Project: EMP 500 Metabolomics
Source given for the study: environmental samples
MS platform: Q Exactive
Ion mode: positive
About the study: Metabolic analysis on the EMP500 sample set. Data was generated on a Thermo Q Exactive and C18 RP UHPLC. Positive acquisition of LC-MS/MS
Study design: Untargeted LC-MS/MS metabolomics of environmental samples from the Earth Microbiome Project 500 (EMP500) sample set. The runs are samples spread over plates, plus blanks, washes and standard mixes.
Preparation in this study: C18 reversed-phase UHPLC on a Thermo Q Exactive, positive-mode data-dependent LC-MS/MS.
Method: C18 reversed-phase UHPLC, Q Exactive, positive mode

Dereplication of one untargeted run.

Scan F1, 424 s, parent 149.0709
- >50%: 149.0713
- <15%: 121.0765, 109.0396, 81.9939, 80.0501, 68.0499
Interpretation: Composition C8H9N2O+; not identified further. Confidence 0.99.
Annotated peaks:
- 68.0499 = C4H6N+ loss of C4H3NO
- 80.0501 = C5H6N+ loss of C3H3NO
- 109.0396 = C5H5N2O+ loss of C3H4
- 121.0765 = C7H9N2+ loss of CO
- 149.0713 = C8H9N2O+ precursor

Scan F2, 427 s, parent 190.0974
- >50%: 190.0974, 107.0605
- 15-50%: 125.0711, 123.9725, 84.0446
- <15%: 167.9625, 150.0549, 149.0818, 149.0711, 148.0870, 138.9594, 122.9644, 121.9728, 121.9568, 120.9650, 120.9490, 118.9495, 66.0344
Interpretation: Ion C10H12N3O+, likely [M+H]+ of C10H11N3O; structure open. Confidence 0.92.
Ranked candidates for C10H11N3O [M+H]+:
- Cc1cc(C)n2c(=O)cc(C)nc2n1 (in silico) (20%)
- none of these (80%)
Annotated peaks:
- 66.0344 = C4H4N+
- 84.0446 = C4H6NO+
- 107.0605 = C6H7N2+ loss of C4H5NO
- 125.0711 = C6H9N2O+ loss of C4H3N
- 148.0870 = C8H10N3+ loss of C2H2O
- 149.0711 = C8H9N2O+ loss of C2H3N
- 190.0974 = C10H12N3O+ precursor

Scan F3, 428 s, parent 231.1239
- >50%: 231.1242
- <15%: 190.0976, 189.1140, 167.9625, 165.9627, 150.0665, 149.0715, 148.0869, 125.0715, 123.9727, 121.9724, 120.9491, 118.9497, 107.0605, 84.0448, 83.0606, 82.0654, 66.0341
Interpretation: Composition C12H15N4O+; not identified further. Confidence 0.97.
Annotated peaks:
- 66.0341 = C4H4N+
- 82.0654 = C5H8N+
- 83.0606 = C4H7N2+
- 84.0448 = C4H6NO+
- 107.0605 = C6H7N2+
- 125.0715 = C6H9N2O+
- 148.0869 = C8H10N3+ loss of C4H5NO
- 149.0715 = C8H9N2O+ loss of C4H6N2
- 150.0665 = C7H8N3O+ loss of C5H7N
- 189.1140 = C10H13N4+ loss of C2H2O
- 190.0976 = C10H12N3O+ loss of C2H3N
- 231.1242 = C12H15N4O+ precursor

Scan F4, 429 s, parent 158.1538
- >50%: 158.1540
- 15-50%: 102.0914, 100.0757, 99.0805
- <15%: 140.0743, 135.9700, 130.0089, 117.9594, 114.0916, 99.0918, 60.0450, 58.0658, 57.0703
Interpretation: Ion C9H20NO+, likely [M+H]+ of C9H19NO; structure open. Confidence 0.93.
Ranked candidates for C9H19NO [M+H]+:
- N,N-dibutylformamide, CCCCN(C=O)CCCC (8%)
- N-heptylacetamide, CCCCCCCNC(C)=O (5%)
- 3-methyl-N-propylpentanamide, CCCNC(=O)CC(C)CC (5%)
- none of these (82%)
Annotated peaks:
- 57.0703 = C4H9+
- 58.0658 = C3H8N+
- 60.0450 = C2H6NO+ loss of C7H14
- 99.0805 = C6H11O+ loss of C3H9N
- 100.0757 = C5H10NO+ loss of C4H10
- 102.0914 = C5H12NO+ loss of C4H8
- 114.0916 = C6H12NO+ loss of C3H8
- 158.1540 = C9H20NO+ precursor

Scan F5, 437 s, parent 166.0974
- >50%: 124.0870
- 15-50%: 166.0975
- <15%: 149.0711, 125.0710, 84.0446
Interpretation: Composition C8H12N3O+; not identified further. Confidence 0.96.
Annotated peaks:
- 84.0446 = C4H6NO+ loss of C4H6N2
- 124.0870 = C6H10N3+ loss of C2H2O
- 125.0710 = C6H9N2O+ loss of C2H3N
- 149.0711 = C8H9N2O+ loss of NH3
- 166.0975 = C8H12N3O+ precursor
